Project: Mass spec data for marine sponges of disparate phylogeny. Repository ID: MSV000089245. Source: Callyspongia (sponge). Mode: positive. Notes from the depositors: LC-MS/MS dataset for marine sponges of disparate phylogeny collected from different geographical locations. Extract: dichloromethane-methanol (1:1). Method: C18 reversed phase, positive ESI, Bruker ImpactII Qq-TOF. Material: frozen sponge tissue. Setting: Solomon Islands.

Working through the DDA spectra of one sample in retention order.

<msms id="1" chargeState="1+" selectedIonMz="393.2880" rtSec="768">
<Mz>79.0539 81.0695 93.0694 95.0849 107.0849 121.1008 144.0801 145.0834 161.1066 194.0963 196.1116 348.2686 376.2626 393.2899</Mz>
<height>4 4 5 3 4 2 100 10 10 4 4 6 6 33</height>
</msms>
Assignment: C26H37N2O+; most likely C26H36N2O as [M+H]+. No structure assigned. Class: Indoles and derivatives. Estimated probability 0.82.
Peak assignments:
93.0694: C7H9+
144.0801: C10H10N+
161.1066: C10H13N2+
196.1116: C14H14N+
348.2686: C25H34N+ (loss of CH3NO)
376.2626: C26H34NO+ (loss of NH3)
393.2899: precursor

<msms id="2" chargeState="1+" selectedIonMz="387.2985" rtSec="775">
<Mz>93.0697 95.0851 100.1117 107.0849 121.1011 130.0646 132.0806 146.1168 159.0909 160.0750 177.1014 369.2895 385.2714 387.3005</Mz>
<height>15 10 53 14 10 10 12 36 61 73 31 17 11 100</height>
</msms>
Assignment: C24H39N2O2+; most likely C24H38N2O2 as [M+H]+. No structure assigned. Class: Indoles and derivatives. Estimated probability 0.89.
Peak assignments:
93.0697: C7H9+
95.0851: C7H11+
100.1117: C6H14N+
107.0849: C8H11+
121.1011: C9H13+
130.0646: C9H8N+
132.0806: C9H10N+
146.1168: C7H16NO2+
159.0909: C10H11N2+
160.0750: C10H10NO+
177.1014: C10H13N2O+
369.2895: C24H37N2O+ (loss of H2O)
387.3005: precursor
Chance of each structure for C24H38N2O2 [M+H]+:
N-[2-(5-hydroxy-1H-indol-3-yl)ethyl]tetradecanamide, CCCCCCCCCCCCCC(=O)NCCc1c[nH]c2ccc(O)cc12 (in silico) 0.11
something else 0.89

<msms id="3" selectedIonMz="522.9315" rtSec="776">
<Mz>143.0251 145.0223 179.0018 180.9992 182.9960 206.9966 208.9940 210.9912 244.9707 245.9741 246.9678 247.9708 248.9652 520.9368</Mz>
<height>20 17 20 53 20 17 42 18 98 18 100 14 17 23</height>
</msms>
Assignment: Unassigned.

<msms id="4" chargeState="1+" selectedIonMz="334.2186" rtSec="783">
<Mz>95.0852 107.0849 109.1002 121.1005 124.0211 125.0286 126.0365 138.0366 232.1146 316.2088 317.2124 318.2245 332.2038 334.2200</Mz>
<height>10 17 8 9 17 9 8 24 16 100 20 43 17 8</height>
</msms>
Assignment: Tentative composition C20H32NOS+. Estimated probability 0.68.
Peak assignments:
95.0852: C7H11+
107.0849: C8H11+
109.1002: C8H13+
121.1005: C9H13+
124.0211: C6H6NS+
126.0365: C6H8NS+
138.0366: C7H8NS+
232.1146: C14H18NS+
316.2088: C20H30NS+ (loss of H2O)
334.2200: precursor

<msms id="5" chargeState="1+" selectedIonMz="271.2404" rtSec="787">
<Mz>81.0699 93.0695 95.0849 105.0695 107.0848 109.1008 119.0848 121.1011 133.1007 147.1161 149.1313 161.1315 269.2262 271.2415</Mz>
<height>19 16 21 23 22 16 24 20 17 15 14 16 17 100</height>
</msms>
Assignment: Ion formula C20H31+; adduct and structure open. Estimated probability 1.00.
Peak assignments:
81.0699: C6H9+
93.0695: C7H9+
95.0849: C7H11+
105.0695: C8H9+
107.0848: C8H11+
109.1008: C8H13+
119.0848: C9H11+
121.1011: C9H13+
133.1007: C10H13+
147.1161: C11H15+
149.1313: C11H17+
161.1315: C12H17+
271.2415: precursor

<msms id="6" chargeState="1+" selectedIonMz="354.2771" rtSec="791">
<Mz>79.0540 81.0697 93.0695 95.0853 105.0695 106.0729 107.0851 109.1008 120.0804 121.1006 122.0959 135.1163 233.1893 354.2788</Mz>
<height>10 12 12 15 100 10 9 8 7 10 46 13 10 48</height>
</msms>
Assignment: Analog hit: FA 18:3 amide of phenethylamine | [M+H]+ | delta -28.0313 | -C2H4. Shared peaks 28, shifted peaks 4. So [M+H]+ of C24H35NO. Suggests C2H4 fewer (chain two carbons shorter). The formula is firmer than the structure.
Peak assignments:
79.0540: C6H7+
81.0697: C6H9+
93.0695: C7H9+
95.0853: C7H11+
105.0695: C8H9+
107.0851: C8H11+
109.1008: C8H13+
120.0804: C8H10N+
121.1006: C9H13+
122.0959: C8H12N+
135.1163: C10H15+
233.1893: C16H25O+
354.2788: precursor

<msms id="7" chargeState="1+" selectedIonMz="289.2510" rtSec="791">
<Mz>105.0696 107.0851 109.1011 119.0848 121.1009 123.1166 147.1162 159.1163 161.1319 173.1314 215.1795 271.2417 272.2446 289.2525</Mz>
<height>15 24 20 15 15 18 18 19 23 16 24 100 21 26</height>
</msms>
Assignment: Ion formula C20H33O+; adduct and structure open. Class: Prenol lipids. Estimated probability 1.00.
Peak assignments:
105.0696: C8H9+
107.0851: C8H11+
109.1011: C8H13+
119.0848: C9H11+
121.1009: C9H13+
123.1166: C9H15+
147.1162: C11H15+
159.1163: C12H15+
161.1319: C12H17+
173.1314: C13H17+
215.1795: C16H23+ (loss of C4H10O)
271.2417: C20H31+ (loss of H2O)
289.2525: precursor

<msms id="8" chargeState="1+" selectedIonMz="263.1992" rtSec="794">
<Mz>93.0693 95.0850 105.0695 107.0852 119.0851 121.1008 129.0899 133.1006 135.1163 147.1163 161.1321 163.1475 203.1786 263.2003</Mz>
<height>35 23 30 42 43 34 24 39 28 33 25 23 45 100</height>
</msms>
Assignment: Ion formula C17H27O2+; adduct and structure open. Estimated probability 1.00.
Peak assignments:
93.0693: C7H9+
95.0850: C7H11+
105.0695: C8H9+
107.0852: C8H11+
119.0851: C9H11+
121.1008: C9H13+
129.0899: C7H13O2+
133.1006: C10H13+
135.1163: C10H15+
147.1163: C11H15+
161.1321: C12H17+
163.1475: C12H19+
203.1786: C15H23+ (loss of C2H4O2)
263.2003: precursor

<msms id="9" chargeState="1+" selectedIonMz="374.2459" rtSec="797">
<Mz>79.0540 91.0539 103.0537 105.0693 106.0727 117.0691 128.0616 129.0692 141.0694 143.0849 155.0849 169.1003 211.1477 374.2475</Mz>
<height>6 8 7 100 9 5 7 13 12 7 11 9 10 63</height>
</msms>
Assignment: Ion formula C26H32NO+; adduct and structure open. Estimated probability 0.98.
Peak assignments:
79.0540: C6H7+
91.0539: C7H7+
103.0537: C8H7+
105.0693: C8H9+
117.0691: C9H9+
129.0692: C10H9+
141.0694: C11H9+
143.0849: C11H11+
155.0849: C12H11+
169.1003: C13H13+
211.1477: C16H19+
374.2475: precursor

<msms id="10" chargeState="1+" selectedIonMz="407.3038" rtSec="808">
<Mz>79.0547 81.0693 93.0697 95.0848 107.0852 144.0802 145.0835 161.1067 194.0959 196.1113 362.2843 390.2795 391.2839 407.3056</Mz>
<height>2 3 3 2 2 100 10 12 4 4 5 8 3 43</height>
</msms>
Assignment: C27H39N2O+; most likely C27H38N2O as [M+H]+. No structure assigned. Class: Indoles and derivatives. Estimated probability 0.97.
Peak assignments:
144.0802: C10H10N+
161.1067: C10H13N2+
362.2843: C26H36N+ (loss of CH3NO)
390.2795: C27H36NO+ (loss of NH3)
407.3056: precursor

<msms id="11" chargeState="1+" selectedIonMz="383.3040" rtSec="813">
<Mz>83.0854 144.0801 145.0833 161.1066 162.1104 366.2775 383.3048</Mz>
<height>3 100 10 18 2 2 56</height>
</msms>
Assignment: C25H39N2O+; most likely C25H38N2O as [M+H]+. No structure assigned. Class: Indoles and derivatives. Estimated probability 0.96.
Peak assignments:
144.0801: C10H10N+
161.1066: C10H13N2+
383.3048: precursor

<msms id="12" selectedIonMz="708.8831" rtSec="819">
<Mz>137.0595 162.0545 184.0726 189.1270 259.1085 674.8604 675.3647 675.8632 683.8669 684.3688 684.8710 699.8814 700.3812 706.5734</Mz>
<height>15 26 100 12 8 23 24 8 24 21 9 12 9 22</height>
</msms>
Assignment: No confident match or formula.

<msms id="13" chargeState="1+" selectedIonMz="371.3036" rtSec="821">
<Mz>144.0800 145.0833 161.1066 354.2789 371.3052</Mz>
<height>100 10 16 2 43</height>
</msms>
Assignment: [M+H]+, C24H38N2O, CCCCCCCCCCCCCC(=O)NCCc1c[nH]c2ccccc12, tryptamine-C14:0 [level 2] Chain isomers are possible.
Peak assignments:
144.0800: C10H10N+
161.1066: C10H13N2+
354.2789: C24H36NO+ (loss of NH3)
371.3052: precursor

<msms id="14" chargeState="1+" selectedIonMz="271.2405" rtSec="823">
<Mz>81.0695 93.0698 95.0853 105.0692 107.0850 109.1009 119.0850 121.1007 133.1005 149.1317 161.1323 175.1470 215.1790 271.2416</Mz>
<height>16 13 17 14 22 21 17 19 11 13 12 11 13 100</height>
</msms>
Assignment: Ion formula C20H31+; adduct and structure open. Estimated probability 1.00.
Peak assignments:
81.0695: C6H9+
93.0698: C7H9+
95.0853: C7H11+
105.0692: C8H9+
107.0850: C8H11+
109.1009: C8H13+
119.0850: C9H11+
121.1007: C9H13+
133.1005: C10H13+
149.1317: C11H17+
161.1323: C12H17+
175.1470: C13H19+ (loss of C7H12)
215.1790: C16H23+ (loss of C4H8)
271.2416: precursor

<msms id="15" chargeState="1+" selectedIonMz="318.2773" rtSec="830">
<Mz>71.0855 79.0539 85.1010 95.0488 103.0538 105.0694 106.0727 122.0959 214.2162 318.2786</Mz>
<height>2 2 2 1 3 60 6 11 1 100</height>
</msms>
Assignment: Ion formula C21H36NO+; adduct and structure open. Class: Fatty Acyls. Estimated probability 1.00.
Peak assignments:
79.0539: C6H7+
103.0538: C8H7+
105.0694: C8H9+
122.0959: C8H12N+
318.2786: precursor

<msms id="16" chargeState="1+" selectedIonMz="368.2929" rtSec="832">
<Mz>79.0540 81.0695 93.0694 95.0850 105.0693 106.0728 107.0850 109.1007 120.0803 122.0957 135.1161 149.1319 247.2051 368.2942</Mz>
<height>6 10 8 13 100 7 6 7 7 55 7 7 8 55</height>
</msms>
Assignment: Level 3: related to FA 18:3 amide of phenethylamine, with -CH2 (-14.0157 Da). (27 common, 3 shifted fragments) Likely C25H37NO, observed as [M+H]+. Most simply one CH2 fewer (demethylated form or lower homolog), position undetermined. The scaffold is a hypothesis.
Peak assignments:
79.0540: C6H7+
81.0695: C6H9+
93.0694: C7H9+
95.0850: C7H11+
105.0693: C8H9+
107.0850: C8H11+
109.1007: C8H13+
120.0803: C8H10N+
122.0957: C8H12N+
135.1161: C10H15+
149.1319: C11H17+
247.2051: C17H27O+
368.2942: precursor

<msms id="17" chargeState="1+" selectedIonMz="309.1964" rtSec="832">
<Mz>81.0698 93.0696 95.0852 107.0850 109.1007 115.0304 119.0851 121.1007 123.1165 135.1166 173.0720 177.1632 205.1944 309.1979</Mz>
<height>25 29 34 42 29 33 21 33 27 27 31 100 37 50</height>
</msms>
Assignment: Precursor ion composition C19H30ClO+; no structure assigned.
Peak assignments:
81.0698: C6H9+
93.0696: C7H9+
95.0852: C7H11+
107.0850: C8H11+
109.1007: C8H13+
115.0304: C6H8Cl+
119.0851: C9H11+
121.1007: C9H13+
123.1165: C9H15+
135.1166: C10H15+
173.0720: C9H14ClO+
177.1632: C13H21+
205.1944: C15H25+
309.1979: precursor

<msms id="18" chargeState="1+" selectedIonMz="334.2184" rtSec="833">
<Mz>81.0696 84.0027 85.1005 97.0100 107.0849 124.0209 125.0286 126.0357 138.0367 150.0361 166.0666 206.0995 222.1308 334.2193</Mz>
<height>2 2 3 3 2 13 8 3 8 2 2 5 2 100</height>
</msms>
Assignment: Tentative composition C20H32NOS+. Estimated probability 0.68.
Peak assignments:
81.0696: C6H9+
85.1005: C6H13+
97.0100: C5H5S+
107.0849: C8H11+
124.0209: C6H6NS+
125.0286: C6H7NS+•
138.0367: C7H8NS+
150.0361: C8H8NS+
206.0995: C12H16NS+
222.1308: C13H20NS+
334.2193: precursor

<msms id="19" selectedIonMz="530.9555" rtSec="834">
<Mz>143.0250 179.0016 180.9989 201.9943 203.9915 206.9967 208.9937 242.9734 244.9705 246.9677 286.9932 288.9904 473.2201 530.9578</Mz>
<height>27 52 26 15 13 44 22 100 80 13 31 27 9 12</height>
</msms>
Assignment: No annotation.

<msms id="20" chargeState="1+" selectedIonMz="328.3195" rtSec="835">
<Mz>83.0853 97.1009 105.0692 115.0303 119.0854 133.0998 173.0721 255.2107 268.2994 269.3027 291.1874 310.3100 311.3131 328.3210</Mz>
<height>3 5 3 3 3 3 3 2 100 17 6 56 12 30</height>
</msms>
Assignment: C20H42NO2+; most likely C20H41NO2 as [M+H]+. No structure assigned. Estimated probability 0.81.
Peak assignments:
97.1009: C7H13+
268.2994: C18H38N+ (loss of C2H4O2)
310.3100: C20H40NO+ (loss of H2O)
328.3210: precursor
Chance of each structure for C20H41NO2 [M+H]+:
N-[(2S,3R)-3-hydroxyoctadecan-2-yl]acetamide, CCCCCCCCCCCCCCCC(O)C(C)NC(C)=O 0.10
N-(18-hydroxyoctadecyl)acetamide, CC(=O)NCCCCCCCCCCCCCCCCCCO 0.07
NAE 18:0, CCCCCCCCCCCCCCCCCC(=O)NCCO 0.04
something else 0.79

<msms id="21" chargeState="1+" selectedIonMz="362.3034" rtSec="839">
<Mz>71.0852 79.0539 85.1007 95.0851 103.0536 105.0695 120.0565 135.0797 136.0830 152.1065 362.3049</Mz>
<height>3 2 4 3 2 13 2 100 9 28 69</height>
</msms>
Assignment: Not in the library, but it fragments like phenylethylamide 331 (CCCCCCCCCCCCCC(=O)NCCc1ccccc1) offset by +30.0106 = +CH2O. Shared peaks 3, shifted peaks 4. That gives C23H39NO2 ([M+H]+).
Peak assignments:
95.0851: C7H11+
103.0536: C8H7+
105.0695: C8H9+
135.0797: C9H11O+
152.1065: C9H14NO+
362.3049: precursor

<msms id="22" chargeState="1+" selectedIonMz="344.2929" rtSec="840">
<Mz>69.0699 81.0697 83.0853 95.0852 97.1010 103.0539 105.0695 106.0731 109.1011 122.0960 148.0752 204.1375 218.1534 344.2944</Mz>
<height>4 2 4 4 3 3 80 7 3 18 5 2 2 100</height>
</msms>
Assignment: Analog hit: 3-hydroxytetradecanoyl phenethylamine | CCCCCCCCCCCC(O)CC(=O)NCCc1ccccc1 | [M+H-H2O]+ | delta +14.0157 | +CH2. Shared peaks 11, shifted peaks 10. Ion formula C23H38NO+. Probably one more CH2 (methylated form or homolog); the site is not known. The scaffold is a hypothesis.
Peak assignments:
69.0699: C5H9+
81.0697: C6H9+
83.0853: C6H11+
95.0852: C7H11+
97.1010: C7H13+
103.0539: C8H7+
105.0695: C8H9+
109.1011: C8H13+
122.0960: C8H12N+
148.0752: C9H10NO+
204.1375: C13H18NO+
218.1534: C14H20NO+
344.2944: precursor

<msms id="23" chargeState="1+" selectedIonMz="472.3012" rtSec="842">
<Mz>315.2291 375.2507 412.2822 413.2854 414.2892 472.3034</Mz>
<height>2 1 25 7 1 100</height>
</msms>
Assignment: C26H43NNaO5+; most likely C26H43NO5 as [M+Na]+. No structure assigned. Estimated probability 0.98.

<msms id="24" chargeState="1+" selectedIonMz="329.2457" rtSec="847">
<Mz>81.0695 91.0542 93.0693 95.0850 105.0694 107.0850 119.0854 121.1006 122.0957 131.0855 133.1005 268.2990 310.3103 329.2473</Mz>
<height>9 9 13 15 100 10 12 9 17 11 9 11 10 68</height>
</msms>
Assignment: Ion formula C22H33O2+; adduct and structure open. Class: Fatty Acyls. Estimated probability 1.00.
Peak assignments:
81.0695: C6H9+
91.0542: C7H7+
93.0693: C7H9+
95.0850: C7H11+
105.0694: C8H9+
107.0850: C8H11+
119.0854: C9H11+
121.1006: C9H13+
131.0855: C10H11+
133.1005: C10H13+
329.2473: precursor

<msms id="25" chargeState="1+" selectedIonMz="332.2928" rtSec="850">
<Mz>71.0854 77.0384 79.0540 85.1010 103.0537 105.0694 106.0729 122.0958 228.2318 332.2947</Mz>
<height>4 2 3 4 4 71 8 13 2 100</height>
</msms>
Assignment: C22H38NO+; most likely C22H37NO as [M+H]+. No structure assigned. Class: Fatty Acyls. Estimated probability 0.96.
Peak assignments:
71.0854: C5H11+
79.0540: C6H7+
85.1010: C6H13+
103.0537: C8H7+
105.0694: C8H9+
122.0958: C8H12N+
332.2947: precursor
Chance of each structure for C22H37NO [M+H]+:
phenylethylamide 331, CCCCCCCCCCCCCC(=O)NCCc1ccccc1 0.30
something else 0.70

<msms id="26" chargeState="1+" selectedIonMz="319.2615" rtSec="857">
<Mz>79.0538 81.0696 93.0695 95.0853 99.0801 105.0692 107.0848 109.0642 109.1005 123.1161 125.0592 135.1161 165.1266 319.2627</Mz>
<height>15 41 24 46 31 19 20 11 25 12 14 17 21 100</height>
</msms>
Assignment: Ion formula C21H35O2+; adduct and structure open. Estimated probability 0.99.
Peak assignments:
79.0538: C6H7+
81.0696: C6H9+
93.0695: C7H9+
95.0853: C7H11+
99.0801: C6H11O+
105.0692: C8H9+
107.0848: C8H11+
109.0642: C7H9O+
109.1005: C8H13+
123.1161: C9H15+
125.0592: C7H9O2+
135.1161: C10H15+
165.1266: C11H17O+
319.2627: precursor

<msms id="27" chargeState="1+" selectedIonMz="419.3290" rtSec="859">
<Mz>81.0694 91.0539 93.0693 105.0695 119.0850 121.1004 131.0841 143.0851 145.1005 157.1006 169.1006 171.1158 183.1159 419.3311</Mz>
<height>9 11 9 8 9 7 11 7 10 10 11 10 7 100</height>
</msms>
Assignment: Tentative composition C30H43O+. Estimated probability 0.53.
Peak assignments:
81.0694: C6H9+
91.0539: C7H7+
93.0693: C7H9+
105.0695: C8H9+
119.0850: C9H11+
121.1004: C9H13+
131.0841: C10H11+
143.0851: C11H11+
145.1005: C11H13+
157.1006: C12H13+
169.1006: C13H13+
171.1158: C13H15+
183.1159: C14H15+
419.3311: precursor

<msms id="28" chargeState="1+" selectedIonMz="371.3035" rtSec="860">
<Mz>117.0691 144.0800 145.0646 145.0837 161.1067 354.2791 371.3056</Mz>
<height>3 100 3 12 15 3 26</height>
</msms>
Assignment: Putatively tryptamine-C14:0 (C24H38N2O, [M+H]+): CCCCCCCCCCCCCC(=O)NCCc1c[nH]c2ccccc12 Chain isomers are possible.
Peak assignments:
117.0691: C9H9+
144.0800: C10H10N+
161.1067: C10H13N2+
354.2791: C24H36NO+ (loss of NH3)
371.3056: precursor

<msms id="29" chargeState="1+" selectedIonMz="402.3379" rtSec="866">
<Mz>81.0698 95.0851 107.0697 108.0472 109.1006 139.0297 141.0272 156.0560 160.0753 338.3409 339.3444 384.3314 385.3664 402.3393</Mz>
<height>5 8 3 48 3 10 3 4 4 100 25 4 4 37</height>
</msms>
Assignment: C23H48NO2S+; most likely C23H47NO2S as [M+H]+. No structure assigned. Class: Prenol lipids. Estimated probability 0.95.
Peak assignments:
81.0698: C6H9+
95.0851: C7H11+
108.0472: C3H10NOS+
338.3409: C22H44NO+ (loss of CH4OS)
402.3393: precursor
Chance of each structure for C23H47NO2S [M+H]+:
sinulasulfoxide, CC(C)CCCC(C)CCCC(C)CCCC(C)CC(=O)NCC[S+](C)[O-] 0.49
something else 0.51

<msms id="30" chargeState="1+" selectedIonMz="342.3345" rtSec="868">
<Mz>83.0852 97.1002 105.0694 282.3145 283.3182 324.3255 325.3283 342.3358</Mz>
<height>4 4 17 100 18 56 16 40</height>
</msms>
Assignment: C21H44NO2+; most likely C21H43NO2 as [M+H]+. No structure assigned. Estimated probability 0.94.
Peak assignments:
83.0852: C6H11+
97.1002: C7H13+
105.0694: C8H9+
282.3145: C19H40N+ (loss of C2H4O2)
324.3255: C21H42NO+ (loss of H2O)
342.3358: precursor
